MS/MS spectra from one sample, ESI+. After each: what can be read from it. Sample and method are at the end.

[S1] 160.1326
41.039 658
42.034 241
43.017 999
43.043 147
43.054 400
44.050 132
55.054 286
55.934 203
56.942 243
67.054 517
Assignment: The ion is C8H18NO2+. Eluted at 2.0 min.
Fragment ions: 41.039 C3H5+; 42.034 C2H4N+; 43.017 C2H3O+; 43.054 C3H7+; 44.050 C2H6N+; 55.054 C4H7+; 67.054 C5H7+ (loss of C3H11NO2)

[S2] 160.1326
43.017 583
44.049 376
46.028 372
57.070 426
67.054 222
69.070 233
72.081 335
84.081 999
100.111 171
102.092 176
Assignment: The ion is C8H18NO2+. Eluted at 2.0 min.
Fragment ions: 43.017 C2H3O+; 44.049 C2H6N+; 46.028 CH4NO+; 57.070 C4H9+; 67.054 C5H7+ (loss of C3H11NO2); 69.070 C5H9+ (loss of C3H9NO2); 72.081 C4H10N+ (loss of C4H8O2); 84.081 C5H10N+ (loss of C3H8O2); 100.111 C6H14N+ (loss of C2H4O2); 102.092 C5H12NO+ (loss of C3H6O)

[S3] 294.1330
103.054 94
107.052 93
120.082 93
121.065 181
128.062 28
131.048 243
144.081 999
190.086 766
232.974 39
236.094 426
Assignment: Likely formula C15H19NO5 ([M+H]+, ion C15H20NO5+). Eluted at 1.8 min.
Fragment ions: 103.054 C8H7+; 121.065 C8H9O+; 131.048 C9H7O+; 144.081 C10H10N+; 190.086 C11H12NO2+

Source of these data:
Sample origin: Phaeobacter piscinae
Mass spectrometer: 6540 Q-TOF LC/MS
This injection: genotype: tdaB deletion mutant; genome: PRJNA266107; strain: S26; time: 72 h
Data set: Phaeobacter and mutant time series 17 and 72 hours
Keywords: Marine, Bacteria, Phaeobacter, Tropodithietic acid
